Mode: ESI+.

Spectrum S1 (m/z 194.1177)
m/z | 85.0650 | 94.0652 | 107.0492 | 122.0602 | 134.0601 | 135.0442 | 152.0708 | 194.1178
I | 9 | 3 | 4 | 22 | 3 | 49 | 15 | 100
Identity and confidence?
Composition C11H16NO2+; not identified further. (p = 1.00). Observed at 5.3 min.
Peaks: 85.0650 C5H9O+ | 94.0652 C6H8N+ | 107.0492 C7H7O+ loss of C4H9NO | 122.0602 C7H8NO+ loss of C4H8O | 134.0601 C8H8NO+ loss of C3H8O | 135.0442 C8H7O2+ loss of C3H9N | 152.0708 C8H10NO2+ loss of C3H6 | 194.1178 C11H16NO2+ (precursor)
Possible structures (probability): isoproterenol, CC(C)NCC(O)c1ccc(O)c(O)c1 as [M+H-H2O]+ (14%) | 2-phenyl-2-(propan-2-ylamino)acetic acid, CC(C)NC(C(=O)O)c1ccccc1 as [M+H]+ (6%) | (4-carboxyphenyl)methyl-trimethylazanium, C[N+](C)(C)Cc1ccc(C(=O)O)cc1 as [M]+ (5%) | 2-phenyl-2-(propylamino)acetic acid, CCCNC(C(=O)O)c1ccccc1 as [M+H]+ (4%) | other (71%)

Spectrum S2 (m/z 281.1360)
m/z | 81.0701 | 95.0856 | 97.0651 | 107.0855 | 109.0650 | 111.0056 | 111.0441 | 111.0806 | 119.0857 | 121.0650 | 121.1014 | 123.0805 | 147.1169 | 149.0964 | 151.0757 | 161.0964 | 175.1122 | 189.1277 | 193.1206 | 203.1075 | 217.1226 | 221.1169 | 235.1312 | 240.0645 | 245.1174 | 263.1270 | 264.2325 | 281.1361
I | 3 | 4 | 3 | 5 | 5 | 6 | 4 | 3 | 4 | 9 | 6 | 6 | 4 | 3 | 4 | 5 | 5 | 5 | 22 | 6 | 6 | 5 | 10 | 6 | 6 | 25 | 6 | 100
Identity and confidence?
C13H22NaO5+; most likely C13H22O5 as [M+Na]+. No structure assigned. (p = 0.94). Observed at 6.1 min.
Peaks: 81.0701 C6H9+ | 95.0856 C7H11+ | 97.0651 C6H9O+ | 107.0855 C8H11+ | 109.0650 C7H9O+ | 111.0056 C3H4NaO3+ | 111.0441 C6H7O2+ | 111.0806 C7H11O+ | 119.0857 C9H11+ | 121.0650 C8H9O+ | 121.1014 C9H13+ | 123.0805 C8H11O+ | 147.1169 C11H15+ | 149.0964 C10H13O+ | 151.0757 C9H11O2+ | 161.0964 C11H13O+ | 175.1122 C12H15O+ | 189.1277 C13H17O+ loss of H5NaO4 | 193.1206 C10H18NaO2+ loss of C3H4O3 | 203.1075 C13H15O2+ loss of H7NaO3 | 221.1169 C13H17O3+ loss of H5NaO2 | 235.1312 C12H20NaO3+ loss of CH2O2 | 263.1270 C13H20NaO4+ loss of H2O | 281.1361 C13H22NaO5+ (precursor)

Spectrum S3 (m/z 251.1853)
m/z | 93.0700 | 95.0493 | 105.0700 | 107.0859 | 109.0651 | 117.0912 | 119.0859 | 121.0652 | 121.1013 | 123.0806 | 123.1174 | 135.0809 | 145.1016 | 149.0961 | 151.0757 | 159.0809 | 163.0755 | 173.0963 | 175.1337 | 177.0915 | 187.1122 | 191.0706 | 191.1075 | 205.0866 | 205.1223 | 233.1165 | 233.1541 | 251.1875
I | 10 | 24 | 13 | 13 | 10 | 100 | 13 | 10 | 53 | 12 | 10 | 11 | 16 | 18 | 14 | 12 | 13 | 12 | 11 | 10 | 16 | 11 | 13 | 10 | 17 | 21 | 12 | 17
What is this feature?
C12H27O5+; most likely C12H26O5 as [M+H]+. No structure assigned. Class: Organooxygen compounds. (p = 0.96). Observed at 4.5 min.
Peaks: 93.0700 C7H9+ | 95.0493 C6H7O+ | 105.0700 C8H9+ | 107.0859 C8H11+ | 109.0651 C7H9O+ | 117.0912 C6H13O2+ | 119.0859 C9H11+ | 121.0652 C8H9O+ | 121.1013 C9H13+ | 123.0806 C8H11O+ | 123.1174 C9H15+ | 135.0809 C9H11O+ | 149.0961 C10H13O+ | 175.1337 C9H19O3+ loss of C3H8O2 | 251.1875 C12H27O5+ (precursor)

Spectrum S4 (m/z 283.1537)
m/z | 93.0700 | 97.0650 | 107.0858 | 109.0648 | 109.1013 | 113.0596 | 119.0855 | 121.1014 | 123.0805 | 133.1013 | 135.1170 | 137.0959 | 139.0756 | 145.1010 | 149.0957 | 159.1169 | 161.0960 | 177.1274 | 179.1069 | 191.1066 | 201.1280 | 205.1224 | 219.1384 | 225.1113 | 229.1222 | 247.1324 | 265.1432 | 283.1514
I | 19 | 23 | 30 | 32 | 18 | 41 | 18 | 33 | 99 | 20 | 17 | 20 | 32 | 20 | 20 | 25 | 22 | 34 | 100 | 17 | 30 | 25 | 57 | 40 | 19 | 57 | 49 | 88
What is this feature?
Unknown. Observed at 5.9 min.

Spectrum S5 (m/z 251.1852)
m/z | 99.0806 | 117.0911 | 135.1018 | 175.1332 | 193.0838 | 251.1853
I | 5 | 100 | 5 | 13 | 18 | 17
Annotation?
C12H27O5+; most likely C12H26O5 as [M+H]+. No structure assigned. Class: Organooxygen compounds. (p = 0.98). Observed at 4.6 min.
Peaks: 99.0806 C6H11O+ | 117.0911 C6H13O2+ | 135.1018 C6H15O3+ | 175.1332 C9H19O3+ loss of C3H8O2 | 251.1853 C12H27O5+ (precursor)
Possible structures for C12H26O5 [M+H]+ (probability): Tetrapropylene glycol, CC(O)COC(C)COC(C)COC(C)CO (16%) | 3-[3-[3-(3-hydroxypropoxy)propoxy]propoxy]propan-1-ol, OCCCOCCCOCCCOCCCO (7%) | CC(O)COC(C)COCC(C)OCC(C)O (6%) | CC(O)COCC(C)OC(C)COCC(C)O (4%) | other (67%)

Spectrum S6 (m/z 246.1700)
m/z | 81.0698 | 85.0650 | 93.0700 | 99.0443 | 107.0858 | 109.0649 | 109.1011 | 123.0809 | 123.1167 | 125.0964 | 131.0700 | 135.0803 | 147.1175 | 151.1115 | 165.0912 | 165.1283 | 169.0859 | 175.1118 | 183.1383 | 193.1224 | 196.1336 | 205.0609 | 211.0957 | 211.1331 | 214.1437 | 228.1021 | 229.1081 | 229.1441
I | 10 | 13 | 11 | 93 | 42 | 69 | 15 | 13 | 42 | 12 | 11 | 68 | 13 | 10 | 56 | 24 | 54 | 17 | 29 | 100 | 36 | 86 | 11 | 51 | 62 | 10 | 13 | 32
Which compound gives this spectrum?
Composition C12H24NO4+; not identified further. (p = 0.99). Observed at 5.3 min.
Peaks: 81.0698 C6H9+ | 85.0650 C5H9O+ | 93.0700 C7H9+ | 99.0443 C5H7O2+ | 107.0858 C8H11+ | 109.0649 C7H9O+ | 109.1011 C8H13+ | 123.0809 C8H11O+ | 123.1167 C9H15+ | 125.0964 C8H13O+ | 131.0700 C6H11O3+ | 135.0803 C9H11O+ | 147.1175 C11H15+ loss of CH9NO4 | 151.1115 C10H15O+ loss of C2H9NO3 | 165.0912 C10H13O2+ loss of C2H11NO2 | 165.1283 C11H17O+ loss of CH7NO3 | 169.0859 C9H13O3+ loss of C3H11NO | 175.1118 C12H15O+ loss of H9NO3 | 183.1383 C11H19O2+ loss of CH5NO2 | 193.1224 C12H17O2+ loss of 2 H2O + NH3 | 196.1336 C11H18NO2+ loss of CH6O2 | 211.1331 C12H19O3+ loss of H2O + NH3 | 214.1437 C11H20NO3+ loss of CH4O | 229.1441 C12H21O4+ loss of NH3

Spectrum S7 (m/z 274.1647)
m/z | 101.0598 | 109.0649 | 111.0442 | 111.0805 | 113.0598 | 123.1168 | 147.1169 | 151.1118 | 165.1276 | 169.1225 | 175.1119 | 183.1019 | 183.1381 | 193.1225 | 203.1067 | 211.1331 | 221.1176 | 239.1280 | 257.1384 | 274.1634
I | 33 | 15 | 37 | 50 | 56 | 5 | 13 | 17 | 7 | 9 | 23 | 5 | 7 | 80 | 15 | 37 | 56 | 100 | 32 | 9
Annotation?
Composition C13H24NO5+; not identified further. (p = 1.00). Observed at 5.0 min.
Peaks: 101.0598 C5H9O2+ | 109.0649 C7H9O+ | 111.0442 C6H7O2+ | 111.0805 C7H11O+ | 113.0598 C6H9O2+ | 123.1168 C9H15+ | 147.1169 C11H15+ | 151.1118 C10H15O+ | 165.1276 C11H17O+ | 169.1225 C10H17O2+ | 175.1119 C12H15O+ loss of CH9NO4 | 183.1019 C10H15O3+ loss of C3H9NO2 | 183.1381 C11H19O2+ loss of C2H5NO3 | 193.1225 C12H17O2+ loss of CH7NO3 | 203.1067 C13H15O2+ loss of H9NO3 | 211.1331 C12H19O3+ loss of CH5NO2 | 221.1176 C13H17O3+ loss of 2 H2O + NH3 | 239.1280 C13H19O4+ loss of H2O + NH3 | 257.1384 C13H21O5+ loss of NH3 | 274.1634 C13H24NO5+ (precursor)

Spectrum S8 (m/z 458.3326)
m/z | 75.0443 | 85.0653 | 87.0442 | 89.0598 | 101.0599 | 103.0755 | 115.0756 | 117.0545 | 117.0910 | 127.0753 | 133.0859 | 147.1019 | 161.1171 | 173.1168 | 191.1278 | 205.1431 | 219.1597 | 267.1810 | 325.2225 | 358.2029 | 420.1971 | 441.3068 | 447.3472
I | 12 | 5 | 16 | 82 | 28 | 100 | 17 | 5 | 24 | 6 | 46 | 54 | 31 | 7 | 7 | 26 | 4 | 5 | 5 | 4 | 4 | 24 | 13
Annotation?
C21H48NO9+; most likely C21H44O9 as [M+NH4]+. No structure assigned. Class: Organooxygen compounds. (p = 0.92). Observed at 5.9 min.
Peaks: 75.0443 C3H7O2+ | 85.0653 C5H9O+ | 87.0442 C4H7O2+ | 89.0598 C4H9O2+ | 101.0599 C5H9O2+ | 103.0755 C5H11O2+ | 115.0756 C6H11O2+ | 117.0545 C5H9O3+ | 117.0910 C6H13O2+ | 127.0753 C7H11O2+ | 133.0859 C6H13O3+ | 147.1019 C7H15O3+ | 161.1171 C8H17O3+ | 173.1168 C9H17O3+ | 191.1278 C9H19O4+ | 205.1431 C10H21O4+ | 219.1597 C11H23O4+ | 267.1810 C12H27O6+ | 325.2225 C15H33O7+ | 441.3068 C21H45O9+ loss of NH3

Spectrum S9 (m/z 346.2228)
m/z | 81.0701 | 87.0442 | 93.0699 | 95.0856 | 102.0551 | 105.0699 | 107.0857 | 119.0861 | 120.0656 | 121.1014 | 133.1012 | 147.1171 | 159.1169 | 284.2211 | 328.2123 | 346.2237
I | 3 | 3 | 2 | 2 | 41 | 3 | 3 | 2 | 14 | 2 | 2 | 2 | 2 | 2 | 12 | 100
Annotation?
C17H32NO6+; most likely C17H31NO6 as [M+H]+. No structure assigned. (p = 0.75). Observed at 4.6 min.
Peaks: 81.0701 C6H9+ | 87.0442 C4H7O2+ | 93.0699 C7H9+ | 95.0856 C7H11+ | 102.0551 C4H8NO2+ | 105.0699 C8H9+ | 107.0857 C8H11+ | 119.0861 C9H11+ | 120.0656 C4H10NO3+ | 121.1014 C9H13+ | 133.1012 C10H13+ | 147.1171 C11H15+ | 159.1169 C12H15+ | 284.2211 C16H30NO3+ loss of CH2O3 | 328.2123 C17H30NO5+ loss of H2O | 346.2237 C17H32NO6+ (precursor)

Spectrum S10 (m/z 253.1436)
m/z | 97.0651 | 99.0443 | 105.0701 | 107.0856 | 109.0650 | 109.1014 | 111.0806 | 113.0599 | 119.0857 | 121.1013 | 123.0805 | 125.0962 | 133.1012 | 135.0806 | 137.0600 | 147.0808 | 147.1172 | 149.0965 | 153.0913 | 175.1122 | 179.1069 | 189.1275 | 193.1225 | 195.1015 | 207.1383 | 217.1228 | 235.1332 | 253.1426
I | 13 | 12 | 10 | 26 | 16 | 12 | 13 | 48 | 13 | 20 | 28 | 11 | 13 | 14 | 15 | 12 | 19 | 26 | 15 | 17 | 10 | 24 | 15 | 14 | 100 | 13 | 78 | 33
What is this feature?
Composition C14H21O4+; not identified further. (p = 1.00). Observed at 6.1 min.
Peaks: 97.0651 C6H9O+ | 99.0443 C5H7O2+ | 105.0701 C8H9+ | 107.0856 C8H11+ | 109.0650 C7H9O+ | 109.1014 C8H13+ | 111.0806 C7H11O+ | 113.0599 C6H9O2+ | 119.0857 C9H11+ | 121.1013 C9H13+ | 123.0805 C8H11O+ | 125.0962 C8H13O+ | 133.1012 C10H13+ | 135.0806 C9H11O+ | 137.0600 C8H9O2+ | 147.0808 C10H11O+ | 147.1172 C11H15+ | 149.0965 C10H13O+ | 153.0913 C9H13O2+ | 175.1122 C12H15O+ loss of C2H6O3 | 179.1069 C11H15O2+ loss of C3H6O2 | 189.1275 C13H17O+ loss of CH2O2 + H2O | 193.1225 C12H17O2+ loss of C2H4O2 | 195.1015 C11H15O3+ loss of C3H6O | 207.1383 C13H19O2+ loss of CH2O2 | 217.1228 C14H17O2+ loss of 2 H2O | 235.1332 C14H19O3+ loss of H2O | 253.1426 C14H21O4+ (precursor)

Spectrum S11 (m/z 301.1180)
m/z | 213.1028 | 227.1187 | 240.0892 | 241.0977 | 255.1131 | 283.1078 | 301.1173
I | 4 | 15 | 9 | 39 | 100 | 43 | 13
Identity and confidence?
Composition C16H17N2O4+; not identified further. (p = 1.00). Observed at 6.0 min.
Peaks: 213.1028 C13H13N2O+ loss of C3H4O3 | 227.1187 C14H15N2O+ loss of C2H2O3 | 241.0977 C14H13N2O2+ loss of C2H4O2 | 255.1131 C15H15N2O2+ loss of CH2O2 | 283.1078 C16H15N2O3+ loss of H2O | 301.1173 C16H17N2O4+ (precursor)

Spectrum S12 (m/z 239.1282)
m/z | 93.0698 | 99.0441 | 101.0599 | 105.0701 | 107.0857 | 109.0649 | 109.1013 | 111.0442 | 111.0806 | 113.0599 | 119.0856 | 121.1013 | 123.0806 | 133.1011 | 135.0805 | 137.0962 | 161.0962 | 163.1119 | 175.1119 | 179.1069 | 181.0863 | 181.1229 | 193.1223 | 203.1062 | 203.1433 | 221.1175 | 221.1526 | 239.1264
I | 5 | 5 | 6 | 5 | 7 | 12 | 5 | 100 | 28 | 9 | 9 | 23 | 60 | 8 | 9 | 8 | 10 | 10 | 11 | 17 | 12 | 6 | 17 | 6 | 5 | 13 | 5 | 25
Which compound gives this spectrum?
Composition C13H19O4+; not identified further. (p = 0.96). Observed at 6.0 min.
Peaks: 93.0698 C7H9+ | 99.0441 C5H7O2+ | 101.0599 C5H9O2+ | 105.0701 C8H9+ | 107.0857 C8H11+ | 109.0649 C7H9O+ | 109.1013 C8H13+ | 111.0442 C6H7O2+ | 111.0806 C7H11O+ | 113.0599 C6H9O2+ | 119.0856 C9H11+ | 121.1013 C9H13+ | 123.0806 C8H11O+ | 133.1011 C10H13+ | 135.0805 C9H11O+ | 137.0962 C9H13O+ | 161.0962 C11H13O+ loss of C2H6O3 | 163.1119 C11H15O+ loss of C2H4O3 | 175.1119 C12H15O+ loss of CH2O2 + H2O | 179.1069 C11H15O2+ loss of C2H4O2 | 181.0863 C10H13O3+ loss of C3H6O | 181.1229 C11H17O2+ loss of C2H2O2 | 193.1223 C12H17O2+ loss of CH2O2 | 203.1062 C13H15O2+ loss of 2 H2O | 221.1175 C13H17O3+ loss of H2O | 239.1264 C13H19O4+ (precursor)

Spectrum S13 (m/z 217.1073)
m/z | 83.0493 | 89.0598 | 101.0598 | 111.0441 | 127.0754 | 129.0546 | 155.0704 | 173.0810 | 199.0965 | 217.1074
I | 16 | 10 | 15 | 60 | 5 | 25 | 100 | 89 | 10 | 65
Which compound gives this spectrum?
Composition C10H17O5+; not identified further. (p = 0.99). Observed at 4.6 min.
Peaks: 83.0493 C5H7O+ | 89.0598 C4H9O2+ | 101.0598 C5H9O2+ | 111.0441 C6H7O2+ | 127.0754 C7H11O2+ loss of C3H6O3 | 129.0546 C6H9O3+ loss of C4H8O2 | 155.0704 C8H11O3+ loss of C2H6O2 | 173.0810 C8H13O4+ loss of C2H4O | 199.0965 C10H15O4+ loss of H2O | 217.1074 C10H17O5+ (precursor)

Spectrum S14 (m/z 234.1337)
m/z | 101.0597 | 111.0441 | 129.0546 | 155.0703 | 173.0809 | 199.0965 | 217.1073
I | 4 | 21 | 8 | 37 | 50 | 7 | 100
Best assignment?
Composition C10H20NO5+; not identified further. (p = 1.00). Observed at 4.6 min.
Peaks: 101.0597 C5H9O2+ | 111.0441 C6H7O2+ | 129.0546 C6H9O3+ | 155.0703 C8H11O3+ loss of C2H9NO2 | 173.0809 C8H13O4+ loss of C2H7NO | 199.0965 C10H15O4+ loss of H2O + NH3 | 217.1073 C10H17O5+ loss of NH3

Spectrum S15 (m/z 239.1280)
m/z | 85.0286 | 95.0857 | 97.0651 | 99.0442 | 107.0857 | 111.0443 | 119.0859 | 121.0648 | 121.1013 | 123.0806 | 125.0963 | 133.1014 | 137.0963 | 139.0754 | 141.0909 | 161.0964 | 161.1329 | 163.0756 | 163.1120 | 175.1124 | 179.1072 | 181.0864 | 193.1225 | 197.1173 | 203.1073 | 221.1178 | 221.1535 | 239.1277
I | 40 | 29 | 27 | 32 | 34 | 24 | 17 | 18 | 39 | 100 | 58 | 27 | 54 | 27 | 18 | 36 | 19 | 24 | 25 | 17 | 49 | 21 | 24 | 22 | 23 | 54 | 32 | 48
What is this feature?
C13H19O4+; most likely C13H18O4 as [M+H]+. No structure assigned. (p = 0.93). Observed at 6.2 min.
Peaks: 85.0286 C4H5O2+ | 95.0857 C7H11+ | 97.0651 C6H9O+ | 99.0442 C5H7O2+ | 107.0857 C8H11+ | 111.0443 C6H7O2+ | 119.0859 C9H11+ | 121.0648 C8H9O+ | 121.1013 C9H13+ | 123.0806 C8H11O+ | 125.0963 C8H13O+ | 133.1014 C10H13+ | 137.0963 C9H13O+ | 139.0754 C8H11O2+ | 141.0909 C8H13O2+ loss of C5H6O2 | 161.0964 C11H13O+ loss of C2H6O3 | 161.1329 C12H17+ loss of CH2O4 | 163.0756 C10H11O2+ loss of C3H8O2 | 163.1120 C11H15O+ loss of C2H4O3 | 175.1124 C12H15O+ loss of CH2O2 + H2O | 179.1072 C11H15O2+ loss of C2H4O2 | 181.0864 C10H13O3+ loss of C3H6O | 193.1225 C12H17O2+ loss of CH2O2 | 197.1173 C11H17O3+ loss of C2H2O | 203.1073 C13H15O2+ loss of 2 H2O | 221.1178 C13H17O3+ loss of H2O | 239.1277 C13H19O4+ (precursor)

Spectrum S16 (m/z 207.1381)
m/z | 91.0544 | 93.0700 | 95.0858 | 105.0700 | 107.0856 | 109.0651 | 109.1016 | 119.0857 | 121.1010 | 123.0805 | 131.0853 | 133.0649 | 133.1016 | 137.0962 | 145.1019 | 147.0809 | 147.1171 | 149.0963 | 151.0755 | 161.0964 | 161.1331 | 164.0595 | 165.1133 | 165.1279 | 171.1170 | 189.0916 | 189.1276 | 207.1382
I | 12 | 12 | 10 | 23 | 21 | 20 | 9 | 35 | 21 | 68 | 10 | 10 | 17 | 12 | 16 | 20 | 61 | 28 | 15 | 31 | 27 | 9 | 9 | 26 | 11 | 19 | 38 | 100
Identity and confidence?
Composition C13H19O2+; not identified further. (p = 1.00) Possibly an in-source product of S10. Observed at 6.1 min.
Peaks: 91.0544 C7H7+ | 93.0700 C7H9+ | 95.0858 C7H11+ | 105.0700 C8H9+ | 107.0856 C8H11+ | 109.0651 C7H9O+ loss of C6H10O | 109.1016 C8H13+ loss of C5H6O2 | 119.0857 C9H11+ loss of C4H8O2 | 121.1010 C9H13+ loss of C4H6O2 | 123.0805 C8H11O+ loss of C5H8O | 131.0853 C10H11+ loss of C3H8O2 | 133.0649 C9H9O+ loss of C4H10O | 133.1016 C10H13+ loss of C3H6O2 | 137.0962 C9H13O+ loss of C4H6O | 145.1019 C11H13+ loss of C2H6O2 | 147.0809 C10H11O+ loss of C3H8O | 147.1171 C11H15+ loss of C2H4O2 | 149.0963 C10H13O+ loss of C3H6O | 151.0755 C9H11O2+ loss of C4H8 | 161.0964 C11H13O+ loss of C2H6O | 161.1331 C12H17+ loss of CH2O2 | 165.1279 C11H17O+ loss of C2H2O | 171.1170 C13H15+ loss of 2 H2O | 189.1276 C13H17O+ loss of H2O | 207.1382 C13H19O2+ (precursor)

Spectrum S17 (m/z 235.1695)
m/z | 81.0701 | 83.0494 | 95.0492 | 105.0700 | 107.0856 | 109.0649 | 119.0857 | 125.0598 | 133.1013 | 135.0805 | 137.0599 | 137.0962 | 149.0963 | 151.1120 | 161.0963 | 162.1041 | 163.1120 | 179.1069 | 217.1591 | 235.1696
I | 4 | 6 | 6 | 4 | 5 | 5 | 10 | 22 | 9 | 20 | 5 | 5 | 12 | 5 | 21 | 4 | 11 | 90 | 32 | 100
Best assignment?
Composition C15H23O2+; not identified further. (p = 1.00). Observed at 6.2 min.
Peaks: 81.0701 C6H9+ | 83.0494 C5H7O+ | 95.0492 C6H7O+ | 105.0700 C8H9+ | 107.0856 C8H11+ | 109.0649 C7H9O+ | 119.0857 C9H11+ | 125.0598 C7H9O2+ | 133.1013 C10H13+ | 135.0805 C9H11O+ | 137.0599 C8H9O2+ loss of C7H14 | 137.0962 C9H13O+ loss of C6H10O | 149.0963 C10H13O+ loss of C5H10O | 151.1120 C10H15O+ loss of C5H8O | 161.0963 C11H13O+ loss of C4H10O | 163.1120 C11H15O+ loss of C4H8O | 179.1069 C11H15O2+ loss of C4H8 | 217.1591 C15H21O+ loss of H2O | 235.1696 C15H23O2+ (precursor)

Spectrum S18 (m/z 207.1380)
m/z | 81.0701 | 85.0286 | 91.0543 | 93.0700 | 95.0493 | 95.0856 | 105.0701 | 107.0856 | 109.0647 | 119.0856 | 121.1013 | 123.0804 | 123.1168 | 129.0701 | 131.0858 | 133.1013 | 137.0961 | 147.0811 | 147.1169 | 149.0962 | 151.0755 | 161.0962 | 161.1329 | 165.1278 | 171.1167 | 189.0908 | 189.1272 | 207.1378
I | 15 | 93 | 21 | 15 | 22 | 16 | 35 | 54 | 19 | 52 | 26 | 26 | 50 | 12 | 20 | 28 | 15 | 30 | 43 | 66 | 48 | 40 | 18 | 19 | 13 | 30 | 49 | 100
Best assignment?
Composition C13H19O2+; not identified further. (p = 0.99). Observed at 5.2 min.
Peaks: 81.0701 C6H9+ | 85.0286 C4H5O2+ | 91.0543 C7H7+ | 93.0700 C7H9+ | 95.0493 C6H7O+ | 95.0856 C7H11+ | 105.0701 C8H9+ | 107.0856 C8H11+ | 109.0647 C7H9O+ loss of C6H10O | 119.0856 C9H11+ loss of C4H8O2 | 121.1013 C9H13+ loss of C4H6O2 | 123.0804 C8H11O+ loss of C5H8O | 123.1168 C9H15+ loss of C4H4O2 | 129.0701 C10H9+ loss of C3H10O2 | 131.0858 C10H11+ loss of C3H8O2 | 133.1013 C10H13+ loss of C3H6O2 | 137.0961 C9H13O+ loss of C4H6O | 147.0811 C10H11O+ loss of C3H8O | 147.1169 C11H15+ loss of C2H4O2 | 149.0962 C10H13O+ loss of C3H6O | 151.0755 C9H11O2+ loss of C4H8 | 161.0962 C11H13O+ loss of C2H6O | 161.1329 C12H17+ loss of CH2O2 | 165.1278 C11H17O+ loss of C2H2O | 171.1167 C13H15+ loss of 2 H2O | 189.1272 C13H17O+ loss of H2O | 207.1378 C13H19O2+ (precursor)

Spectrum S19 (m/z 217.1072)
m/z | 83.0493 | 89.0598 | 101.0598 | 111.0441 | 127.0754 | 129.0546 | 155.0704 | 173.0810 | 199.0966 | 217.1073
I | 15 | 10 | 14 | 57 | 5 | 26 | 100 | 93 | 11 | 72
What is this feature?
Composition C10H17O5+; not identified further. (p = 0.99). Observed at 4.6 min.
Peaks: 83.0493 C5H7O+ | 89.0598 C4H9O2+ | 101.0598 C5H9O2+ | 111.0441 C6H7O2+ | 127.0754 C7H11O2+ loss of C3H6O3 | 129.0546 C6H9O3+ loss of C4H8O2 | 155.0704 C8H11O3+ loss of C2H6O2 | 173.0810 C8H13O4+ loss of C2H4O | 199.0966 C10H15O4+ loss of H2O | 217.1073 C10H17O5+ (precursor)

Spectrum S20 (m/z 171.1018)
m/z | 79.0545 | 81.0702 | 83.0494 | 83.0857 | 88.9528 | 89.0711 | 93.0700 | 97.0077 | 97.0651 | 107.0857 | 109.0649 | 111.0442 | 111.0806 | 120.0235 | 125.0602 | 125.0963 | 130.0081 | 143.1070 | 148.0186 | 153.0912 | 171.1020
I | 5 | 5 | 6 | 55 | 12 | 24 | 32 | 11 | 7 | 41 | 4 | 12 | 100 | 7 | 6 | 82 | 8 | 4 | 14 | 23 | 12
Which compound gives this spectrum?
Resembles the [M+H]+ spectrum of 3-phenyllactic acid (O=C(O)C(O)Cc1ccccc1, m/z 167.0703); the precursor differs by +H4. Ion C9H15O3+, neutral C9H14O3. Treat the relationship as a lead only. Observed at 4.3 min.
Peaks: 79.0545 C6H7+ loss of C3H8O3 | 81.0702 C6H9+ loss of C3H6O3 | 83.0857 C6H11+ loss of C3H4O3 | 93.0700 C7H9+ loss of C2H6O3 | 107.0857 C8H11+ loss of CH2O2 + H2O | 111.0806 C7H11O+ loss of C2H4O2 | 125.0602 C7H9O2+ loss of C2H6O | 125.0963 C8H13O+ loss of CH2O2 | 153.0912 C9H13O2+ loss of H2O | 171.1020 C9H15O3+ (precursor)

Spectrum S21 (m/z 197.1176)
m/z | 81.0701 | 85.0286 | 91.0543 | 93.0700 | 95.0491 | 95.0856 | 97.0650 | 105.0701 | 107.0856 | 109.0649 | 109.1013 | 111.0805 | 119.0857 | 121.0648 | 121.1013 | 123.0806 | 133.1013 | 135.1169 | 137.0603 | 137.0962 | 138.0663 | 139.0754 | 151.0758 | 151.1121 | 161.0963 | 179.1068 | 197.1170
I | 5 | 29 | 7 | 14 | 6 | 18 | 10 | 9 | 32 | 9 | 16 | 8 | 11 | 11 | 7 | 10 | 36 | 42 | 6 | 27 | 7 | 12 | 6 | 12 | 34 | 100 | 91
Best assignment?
Tentative: Loliolide (C11H16O3, [M+H]+), CC1(C)CC(O)CC2(C)OC(=O)C=C12, or a close isomer. Observed at 5.0 min.
Peaks: 81.0701 C6H9+ | 91.0543 C7H7+ | 93.0700 C7H9+ | 95.0491 C6H7O+ | 95.0856 C7H11+ | 105.0701 C8H9+ loss of C3H8O3 | 107.0856 C8H11+ loss of C3H6O3 | 109.0649 C7H9O+ loss of C4H8O2 | 109.1013 C8H13+ loss of C3H4O3 | 119.0857 C9H11+ loss of C2H6O3 | 121.0648 C8H9O+ loss of C3H8O2 | 123.0806 C8H11O+ loss of C3H6O2 | 133.1013 C10H13+ loss of CH2O2 + H2O | 135.1169 C10H15+ loss of CH2O3 | 137.0603 C8H9O2+ loss of C3H8O | 137.0962 C9H13O+ loss of C2H4O2 | 151.0758 C9H11O2+ loss of C2H6O | 151.1121 C10H15O+ loss of CH2O2 | 161.0963 C11H13O+ loss of 2 H2O | 179.1068 C11H15O2+ loss of H2O | 197.1170 C11H17O3+ (precursor)

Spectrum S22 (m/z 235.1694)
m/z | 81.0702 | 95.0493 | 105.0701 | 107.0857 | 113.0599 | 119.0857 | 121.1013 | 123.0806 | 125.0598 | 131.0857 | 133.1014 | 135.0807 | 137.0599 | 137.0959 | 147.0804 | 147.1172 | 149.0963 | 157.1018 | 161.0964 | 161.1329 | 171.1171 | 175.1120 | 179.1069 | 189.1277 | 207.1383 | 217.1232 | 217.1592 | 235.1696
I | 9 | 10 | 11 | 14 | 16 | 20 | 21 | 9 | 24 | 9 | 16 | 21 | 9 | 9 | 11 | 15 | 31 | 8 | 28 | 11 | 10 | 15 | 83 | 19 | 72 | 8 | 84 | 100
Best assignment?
C15H23O2+; most likely C15H22O2 as [M+H]+. No structure assigned. (p = 0.72). Observed at 6.1 min.
Peaks: 81.0702 C6H9+ | 95.0493 C6H7O+ | 105.0701 C8H9+ | 107.0857 C8H11+ | 113.0599 C6H9O2+ | 119.0857 C9H11+ | 121.1013 C9H13+ | 123.0806 C8H11O+ | 125.0598 C7H9O2+ | 131.0857 C10H11+ | 133.1014 C10H13+ | 135.0807 C9H11O+ | 137.0599 C8H9O2+ loss of C7H14 | 137.0959 C9H13O+ loss of C6H10O | 147.0804 C10H11O+ loss of C5H12O | 147.1172 C11H15+ loss of C4H8O2 | 149.0963 C10H13O+ loss of C5H10O | 157.1018 C12H13+ loss of C3H10O2 | 161.0964 C11H13O+ loss of C4H10O | 161.1329 C12H17+ loss of C3H6O2 | 171.1171 C13H15+ loss of C2H8O2 | 175.1120 C12H15O+ loss of C3H8O | 179.1069 C11H15O2+ loss of C4H8 | 189.1277 C13H17O+ loss of C2H6O | 207.1383 C13H19O2+ loss of C2H4 | 217.1592 C15H21O+ loss of H2O | 235.1696 C15H23O2+ (precursor)

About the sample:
Species: Pseudo-nitzschia galaxiae
Mass spectrometer: Q-Exactive
Preparation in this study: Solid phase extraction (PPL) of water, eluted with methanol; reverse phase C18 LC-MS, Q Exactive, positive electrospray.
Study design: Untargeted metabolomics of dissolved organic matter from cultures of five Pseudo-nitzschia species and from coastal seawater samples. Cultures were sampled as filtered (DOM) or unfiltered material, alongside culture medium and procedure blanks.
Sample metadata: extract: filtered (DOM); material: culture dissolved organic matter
Study: Pseudonitzschia Metabolomes
